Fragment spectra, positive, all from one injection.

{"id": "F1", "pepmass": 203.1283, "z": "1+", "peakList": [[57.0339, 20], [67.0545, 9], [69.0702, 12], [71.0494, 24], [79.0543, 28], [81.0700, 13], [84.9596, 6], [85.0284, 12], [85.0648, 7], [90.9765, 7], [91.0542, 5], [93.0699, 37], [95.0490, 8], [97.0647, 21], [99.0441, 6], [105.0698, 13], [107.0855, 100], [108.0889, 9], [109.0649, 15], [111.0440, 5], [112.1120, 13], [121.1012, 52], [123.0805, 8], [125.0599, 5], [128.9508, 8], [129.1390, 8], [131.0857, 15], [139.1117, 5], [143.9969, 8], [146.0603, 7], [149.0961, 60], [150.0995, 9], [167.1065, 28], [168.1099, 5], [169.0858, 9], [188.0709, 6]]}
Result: C10H19O4+; most likely C10H18O4 as [M+H]+. No structure assigned. Confidence 0.94. tR 2.5 min.
Peak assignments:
- 57.0339: C3H5O+
- 67.0545: C5H7+
- 69.0702: C5H9+
- 71.0494: C4H7O+
- 79.0543: C6H7+
- 81.0700: C6H9+
- 85.0284: C4H5O2+
- 85.0648: C5H9O+
- 91.0542: C7H7+
- 93.0699: C7H9+
- 95.0490: C6H7O+
- 97.0647: C6H9O+
- 99.0441: C5H7O2+
- 105.0698: C8H9+ (C2H10O4 lost)
- 107.0855: C8H11+ (C2H8O4 lost)
- 109.0649: C7H9O+ (C3H10O3 lost)
- 111.0440: C6H7O2+ (C4H12O2 lost)
- 121.1012: C9H13+ (CH6O4 lost)
- 123.0805: C8H11O+ (C2H8O3 lost)
- 125.0599: C7H9O2+ (C3H10O2 lost)
- 131.0857: C10H11+ (H8O4 lost)
- 139.1117: C9H15O+ (CH2O2 + H2O lost)
- 149.0961: C10H13O+ (3 H2O lost)
- 167.1065: C10H15O2+ (2 H2O lost)
- 169.0858: C9H13O3+ (CH6O lost)

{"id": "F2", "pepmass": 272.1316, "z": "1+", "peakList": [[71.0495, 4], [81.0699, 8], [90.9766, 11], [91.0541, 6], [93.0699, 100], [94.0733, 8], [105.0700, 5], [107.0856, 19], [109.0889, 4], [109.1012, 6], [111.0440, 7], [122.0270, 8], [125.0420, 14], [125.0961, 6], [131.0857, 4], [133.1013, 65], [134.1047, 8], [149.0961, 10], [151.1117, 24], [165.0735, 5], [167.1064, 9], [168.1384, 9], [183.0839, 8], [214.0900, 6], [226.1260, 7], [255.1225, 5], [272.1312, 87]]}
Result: Ion formula probably C13H22NO3S+. Confidence 0.78. tR 2.8 min.
Peak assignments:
- 71.0495: C4H7O+
- 81.0699: C6H9+
- 91.0541: C7H7+
- 93.0699: C7H9+
- 105.0700: C8H9+
- 107.0856: C8H11+
- 109.1012: C8H13+
- 111.0440: C6H7O2+
- 122.0270: C3H8NO2S+
- 125.0420: C7H9S+
- 125.0961: C8H13O+
- 131.0857: C10H11+
- 133.1013: C10H13+
- 149.0961: C10H13O+
- 151.1117: C10H15O+
- 165.0735: C10H13S+
- 167.1064: C10H15O2+
- 168.1384: C10H18NO+
- 183.0839: C10H15OS+ (C3H7NO2 lost)
- 214.0900: C10H16NO2S+ (C3H6O lost)
- 226.1260: C12H20NOS+ (CH2O2 lost)
- 272.1312: C13H22NO3S+ (precursor)

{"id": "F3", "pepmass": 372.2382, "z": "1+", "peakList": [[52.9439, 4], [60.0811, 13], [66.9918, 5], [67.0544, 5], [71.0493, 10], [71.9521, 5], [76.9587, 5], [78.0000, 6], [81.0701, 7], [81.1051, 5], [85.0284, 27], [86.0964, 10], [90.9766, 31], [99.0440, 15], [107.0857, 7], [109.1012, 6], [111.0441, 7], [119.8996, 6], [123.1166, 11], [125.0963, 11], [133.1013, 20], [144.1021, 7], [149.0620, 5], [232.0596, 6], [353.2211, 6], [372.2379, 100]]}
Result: Fragments are those of a acylcarnitine. Mass fits CAR 12:2;O2, C19H33NO6, as [M+H]+. tR 3.0 min.
Peak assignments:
- 60.0811: C3H10N+
- 67.0544: C5H7+
- 71.0493: C4H7O+
- 81.0701: C6H9+
- 85.0284: C4H5O2+
- 86.0964: C5H12N+
- 99.0440: C5H7O2+
- 107.0857: C8H11+
- 109.1012: C8H13+
- 111.0441: C6H7O2+
- 123.1166: C9H15+
- 125.0963: C8H13O+
- 133.1013: C10H13+
- 144.1021: C7H14NO2+
- 372.2379: C19H34NO6+ (precursor)

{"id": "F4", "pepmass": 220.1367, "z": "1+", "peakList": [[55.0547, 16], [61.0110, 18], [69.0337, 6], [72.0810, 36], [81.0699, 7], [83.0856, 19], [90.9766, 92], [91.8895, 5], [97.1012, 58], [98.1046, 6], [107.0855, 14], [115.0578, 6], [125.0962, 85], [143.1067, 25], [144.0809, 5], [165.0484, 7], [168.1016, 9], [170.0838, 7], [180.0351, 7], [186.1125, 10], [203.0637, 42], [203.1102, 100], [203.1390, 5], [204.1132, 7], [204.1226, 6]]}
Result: Composition C10H22NO2S+; not identified further. Confidence 0.96. tR 3.0 min.
Peak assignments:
- 55.0547: C4H7+
- 61.0110: C2H5S+
- 69.0337: C4H5O+
- 72.0810: C4H10N+
- 81.0699: C6H9+
- 83.0856: C6H11+
- 97.1012: C7H13+
- 107.0855: C8H11+
- 115.0578: C6H11S+
- 125.0962: C8H13O+ (C2H9NOS lost)
- 143.1067: C8H15O2+ (C2H7NS lost)
- 203.1102: C10H19O2S+ (NH3 lost)

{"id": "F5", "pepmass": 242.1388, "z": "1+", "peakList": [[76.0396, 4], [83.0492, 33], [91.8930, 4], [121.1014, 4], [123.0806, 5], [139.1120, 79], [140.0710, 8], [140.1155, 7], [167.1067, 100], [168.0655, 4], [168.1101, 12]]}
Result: Composition C12H20NO4+; not identified further. Class: Carboxylic acids and derivatives. Confidence 1.00. tR 2.9 min.
Peak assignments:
- 76.0396: C2H6NO2+
- 83.0492: C5H7O+
- 121.1014: C9H13+
- 123.0806: C8H11O+
- 139.1120: C9H15O+
- 140.0710: C7H10NO2+
- 167.1067: C10H15O2+ (C2H5NO2 lost)
- 168.0655: C8H10NO3+ (C4H10O lost)

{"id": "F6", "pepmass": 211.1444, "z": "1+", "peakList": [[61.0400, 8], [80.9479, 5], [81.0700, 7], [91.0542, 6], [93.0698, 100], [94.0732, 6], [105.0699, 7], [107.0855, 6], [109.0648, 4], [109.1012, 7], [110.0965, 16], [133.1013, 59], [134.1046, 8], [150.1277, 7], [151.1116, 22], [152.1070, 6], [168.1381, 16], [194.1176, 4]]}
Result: Composition C11H19N2O2+; not identified further. Confidence 0.99. tR 2.7 min.
Peak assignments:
- 81.0700: C6H9+
- 91.0542: C7H7+
- 93.0698: C7H9+
- 105.0699: C8H9+
- 107.0855: C8H11+
- 109.0648: C7H9O+
- 109.1012: C8H13+
- 110.0965: C7H12N+
- 133.1013: C10H13+ (CH6N2O2 lost)
- 150.1277: C10H16N+ (CH3NO2 lost)
- 151.1116: C10H15O+ (CH4N2O lost)
- 152.1070: C9H14NO+ (C2H5NO lost)
- 168.1381: C10H18NO+ (HNCO lost)
- 194.1176: C11H16NO2+ (NH3 lost)

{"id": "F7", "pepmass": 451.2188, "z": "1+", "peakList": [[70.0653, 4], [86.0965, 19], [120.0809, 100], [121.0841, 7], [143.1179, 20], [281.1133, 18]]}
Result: C21H31N4O7+; most likely C21H30N4O7 as [M+H]+. No structure assigned. Class: Polypeptides. Confidence 0.98. tR 2.8 min.
Peak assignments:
- 70.0653: C4H8N+
- 86.0965: C5H12N+
- 120.0809: C8H10N+
- 143.1179: C7H15N2O+
- 281.1133: C13H17N2O5+

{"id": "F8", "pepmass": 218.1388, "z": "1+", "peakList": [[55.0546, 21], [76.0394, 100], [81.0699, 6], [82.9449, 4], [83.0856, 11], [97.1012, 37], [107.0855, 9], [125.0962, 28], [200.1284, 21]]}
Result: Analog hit: 3-hydroxynonanoyl glycine | CCCCCCC(O)CC(=O)NCC(=O)O | [M+H]+ | delta -14.0157 | -CH2. Formula C10H19NO4, [M+H]+. Likely change: one CH2 fewer (demethylated form or lower homolog). The formula is firmer than the structure. tR 2.8 min.
Peak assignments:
- 55.0546: C4H7+
- 76.0394: C2H6NO2+
- 81.0699: C6H9+
- 83.0856: C6H11+
- 97.1012: C7H13+
- 107.0855: C8H11+
- 125.0962: C8H13O+ (C2H7NO3 lost)
- 200.1284: C10H18NO3+ (H2O lost)

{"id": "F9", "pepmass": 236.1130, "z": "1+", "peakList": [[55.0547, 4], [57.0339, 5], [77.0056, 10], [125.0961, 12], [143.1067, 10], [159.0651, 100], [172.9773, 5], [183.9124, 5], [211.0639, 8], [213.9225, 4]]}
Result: Composition C9H18NO6+; not identified further. Confidence 0.92. tR 2.9 min.
Possible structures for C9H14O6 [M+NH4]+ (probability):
- triacetin, CC(=O)OCC(COC(C)=O)OC(C)=O 0.34
- something else 0.66
Peak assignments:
- 55.0547: C4H7+
- 57.0339: C3H5O+
- 125.0961: C8H13O+
- 143.1067: C8H15O2+ (CH3NO4 lost)
- 159.0651: C7H11O4+ (C2H7NO2 lost)

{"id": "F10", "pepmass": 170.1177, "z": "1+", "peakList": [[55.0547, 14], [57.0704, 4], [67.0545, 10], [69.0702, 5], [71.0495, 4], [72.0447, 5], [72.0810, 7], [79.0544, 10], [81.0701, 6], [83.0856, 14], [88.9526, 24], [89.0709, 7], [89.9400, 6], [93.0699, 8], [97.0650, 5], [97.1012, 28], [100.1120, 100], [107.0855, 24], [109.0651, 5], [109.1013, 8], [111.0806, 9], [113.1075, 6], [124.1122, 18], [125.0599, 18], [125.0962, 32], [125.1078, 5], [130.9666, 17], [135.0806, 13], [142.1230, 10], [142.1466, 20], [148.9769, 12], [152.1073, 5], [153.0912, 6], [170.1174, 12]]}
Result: Composition C9H16NO2+; not identified further. Confidence 1.00. tR 2.5 min.
Peak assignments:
- 55.0547: C4H7+
- 57.0704: C4H9+
- 67.0545: C5H7+
- 69.0702: C5H9+
- 71.0495: C4H7O+ (C5H9NO lost)
- 72.0447: C3H6NO+ (C6H10O lost)
- 72.0810: C4H10N+ (C5H6O2 lost)
- 79.0544: C6H7+ (C3H9NO2 lost)
- 81.0701: C6H9+ (C3H7NO2 lost)
- 83.0856: C6H11+ (C3H5NO2 lost)
- 93.0699: C7H9+ (C2H7NO2 lost)
- 97.0650: C6H9O+ (C3H7NO lost)
- 97.1012: C7H13+ (C2H3NO2 lost)
- 100.1120: C6H14N+ (C3H2O2 lost)
- 107.0855: C8H11+ (CH5NO2 lost)
- 109.0651: C7H9O+ (C2H7NO lost)
- 109.1013: C8H13+ (CH3NO2 lost)
- 111.0806: C7H11O+ (C2H5NO lost)
- 124.1122: C8H14N+ (CH2O2 lost)
- 125.0599: C7H9O2+ (C2H7N lost)
- 125.0962: C8H13O+ (CH3NO lost)
- 135.0806: C9H11O+ (H2O + NH3 lost)
- 142.1230: C8H16NO+ (CO lost)
- 152.1073: C9H14NO+ (H2O lost)
- 153.0912: C9H13O2+ (NH3 lost)
- 170.1174: C9H16NO2+ (precursor)

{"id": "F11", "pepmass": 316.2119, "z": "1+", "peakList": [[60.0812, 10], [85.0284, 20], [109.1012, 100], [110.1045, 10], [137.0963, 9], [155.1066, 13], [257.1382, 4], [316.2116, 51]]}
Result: Composition C16H30NO5+; not identified further. Class: Fatty Acyls. Confidence 1.00. tR 2.5 min.
Peak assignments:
- 60.0812: C3H10N+
- 85.0284: C4H5O2+
- 109.1012: C8H13+
- 137.0963: C9H13O+
- 155.1066: C9H15O2+
- 257.1382: C13H21O5+ (C3H9N lost)
- 316.2116: C16H30NO5+ (precursor)

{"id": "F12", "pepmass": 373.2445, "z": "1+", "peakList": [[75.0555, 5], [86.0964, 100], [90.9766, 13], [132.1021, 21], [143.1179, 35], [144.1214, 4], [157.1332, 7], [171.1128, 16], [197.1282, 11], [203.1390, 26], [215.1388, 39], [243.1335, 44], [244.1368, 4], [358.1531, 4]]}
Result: C17H33N4O5+; most likely C17H32N4O5 as [M+H]+. No structure assigned. Confidence 0.92. tR 2.7 min.
Peak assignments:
- 75.0555: C2H7N2O+
- 86.0964: C5H12N+
- 132.1021: C6H14NO2+
- 143.1179: C7H15N2O+
- 157.1332: C8H17N2O+
- 171.1128: C8H15N2O2+
- 197.1282: C10H17N2O2+
- 203.1390: C9H19N2O3+
- 215.1388: C10H19N2O3+
- 243.1335: C11H19N2O4+

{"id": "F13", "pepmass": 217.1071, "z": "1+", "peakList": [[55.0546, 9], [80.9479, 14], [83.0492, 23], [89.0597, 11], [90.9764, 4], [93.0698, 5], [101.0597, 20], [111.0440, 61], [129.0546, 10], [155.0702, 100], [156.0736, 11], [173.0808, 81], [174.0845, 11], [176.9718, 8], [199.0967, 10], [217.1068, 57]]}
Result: Composition C10H17O5+; not identified further. Confidence 0.99. tR 2.7 min.
Peak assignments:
- 55.0546: C4H7+
- 83.0492: C5H7O+
- 89.0597: C4H9O2+
- 93.0698: C7H9+
- 101.0597: C5H9O2+
- 111.0440: C6H7O2+
- 129.0546: C6H9O3+ (C4H8O2 lost)
- 155.0702: C8H11O3+ (C2H6O2 lost)
- 173.0808: C8H13O4+ (C2H4O lost)
- 199.0967: C10H15O4+ (H2O lost)
- 217.1068: C10H17O5+ (precursor)

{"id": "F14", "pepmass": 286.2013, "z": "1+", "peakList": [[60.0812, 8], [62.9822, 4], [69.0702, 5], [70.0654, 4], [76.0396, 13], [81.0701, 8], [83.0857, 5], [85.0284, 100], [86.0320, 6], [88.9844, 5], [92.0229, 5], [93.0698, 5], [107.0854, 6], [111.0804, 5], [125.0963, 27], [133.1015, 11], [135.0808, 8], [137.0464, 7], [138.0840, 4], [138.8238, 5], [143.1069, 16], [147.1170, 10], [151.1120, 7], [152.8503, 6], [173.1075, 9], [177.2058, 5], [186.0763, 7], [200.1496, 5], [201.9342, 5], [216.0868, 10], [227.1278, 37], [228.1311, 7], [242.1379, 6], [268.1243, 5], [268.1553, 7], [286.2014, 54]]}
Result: CAR 8:1, C15H27NO4, [M+H]+; acylcarnitine by its class-specific fragments. tR 3.1 min.
Peak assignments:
- 60.0812: C3H10N+
- 69.0702: C5H9+
- 70.0654: C4H8N+
- 76.0396: C2H6NO2+
- 81.0701: C6H9+
- 83.0857: C6H11+
- 85.0284: C4H5O2+
- 93.0698: C7H9+
- 107.0854: C8H11+
- 111.0804: C7H11O+
- 125.0963: C8H13O+
- 133.1015: C10H13+
- 135.0808: C9H11O+
- 143.1069: C8H15O2+
- 147.1170: C11H15+
- 151.1120: C10H15O+
- 186.0763: C8H12NO4+
- 227.1278: C12H19O4+ (C3H9N lost)
- 242.1379: C12H20NO4+ (C3H8 lost)
- 286.2014: C15H28NO4+ (precursor)

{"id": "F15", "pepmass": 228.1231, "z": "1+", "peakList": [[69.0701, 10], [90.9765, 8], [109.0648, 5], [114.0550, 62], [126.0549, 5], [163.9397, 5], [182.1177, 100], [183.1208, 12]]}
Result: C11H18NO4+; most likely C11H17NO4 as [M+H]+. No structure assigned. Class: Carboxylic acids and derivatives. Confidence 0.95. tR 3.1 min.
Possible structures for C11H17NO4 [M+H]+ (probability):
- 2-(2,6-dioxopiperidin-1-yl)-4-methylpentanoic acid, CC(C)CC(C(=O)O)N1C(=O)CCCC1=O 0.14
- 2-(2,6-dioxopiperidin-1-yl)-3-methylpentanoic acid, CCC(C)C(C(=O)O)N1C(=O)CCCC1=O 0.14
- 2-(2,6-dioxopiperidin-1-yl)hexanoic acid, CCCCC(C(=O)O)N1C(=O)CCCC1=O 0.08
- something else 0.64
Peak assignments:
- 69.0701: C5H9+
- 109.0648: C7H9O+
- 114.0550: C5H8NO2+
- 126.0549: C6H8NO2+
- 182.1177: C10H16NO2+ (CH2O2 lost)

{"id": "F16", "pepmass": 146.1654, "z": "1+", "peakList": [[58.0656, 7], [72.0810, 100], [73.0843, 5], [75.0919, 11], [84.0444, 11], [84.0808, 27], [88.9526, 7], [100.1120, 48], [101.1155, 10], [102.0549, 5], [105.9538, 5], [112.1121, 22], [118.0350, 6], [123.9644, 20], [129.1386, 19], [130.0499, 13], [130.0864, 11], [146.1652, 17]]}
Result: Best structure, with high confidence: spermidine, NCCCCNCCCN (C7H19N3, [M+H]+). Class: Organonitrogen compounds. Confidence 0.95. tR 3.0 min.
Possible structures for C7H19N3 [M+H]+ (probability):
- spermidine, NCCCCNCCCN 0.95
- something else 0.05
Peak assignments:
- 58.0656: C3H8N+ (C4H12N2 lost)
- 72.0810: C4H10N+ (C3H10N2 lost)
- 75.0919: C3H11N2+ (C4H9N lost)
- 100.1120: C6H14N+ (CH6N2 lost)
- 129.1386: C7H17N2+ (NH3 lost)
- 146.1652: C7H20N3+ (precursor)

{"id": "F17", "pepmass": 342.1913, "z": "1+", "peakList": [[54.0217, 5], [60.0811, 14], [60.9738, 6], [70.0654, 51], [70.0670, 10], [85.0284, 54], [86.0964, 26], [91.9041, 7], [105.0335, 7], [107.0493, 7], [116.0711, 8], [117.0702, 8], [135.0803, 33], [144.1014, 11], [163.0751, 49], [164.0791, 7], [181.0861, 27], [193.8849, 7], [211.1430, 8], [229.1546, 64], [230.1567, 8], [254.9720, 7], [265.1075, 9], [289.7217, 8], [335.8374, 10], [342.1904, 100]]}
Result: CAR 10:3;O2, C17H27NO6, [M+H]+; acylcarnitine by its class-specific fragments. tR 2.5 min.
Peak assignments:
- 60.0811: C3H10N+
- 70.0654: C4H8N+
- 85.0284: C4H5O2+
- 86.0964: C5H12N+
- 105.0335: C7H5O+
- 107.0493: C7H7O+
- 116.0711: C5H10NO2+
- 117.0702: C9H9+
- 135.0803: C9H11O+
- 144.1014: C7H14NO2+
- 163.0751: C10H11O2+
- 181.0861: C10H13O3+
- 265.1075: C14H17O5+ (C3H11NO lost)
- 342.1904: C17H28NO6+ (precursor)

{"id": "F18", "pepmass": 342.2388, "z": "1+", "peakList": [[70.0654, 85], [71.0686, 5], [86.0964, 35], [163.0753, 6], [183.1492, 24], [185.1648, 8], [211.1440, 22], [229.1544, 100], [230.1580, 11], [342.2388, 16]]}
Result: C17H31N3O4, seen as [M+H]+. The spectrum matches diprotin A, CCC(C)C(N)C(=O)N1CCCC1C(=O)NC(C(=O)O)C(C)CC (MSI level 2). Regioisomers cannot be ruled out by MS2. (Organic acids and derivatives > Carboxylic acids and derivatives). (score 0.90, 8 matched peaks). tR 2.6 min.
Peak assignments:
- 70.0654: C4H8N+
- 86.0964: C5H12N+
- 163.0753: C10H11O2+
- 183.1492: C10H19N2O+
- 211.1440: C11H19N2O2+
- 229.1544: C11H21N2O3+
- 342.2388: C17H32N3O4+ (precursor)

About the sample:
Species: Mus sp.
Acquired on: Q Exactive
Material: small intestine lumen contents
Title: Mice GI lumen contents
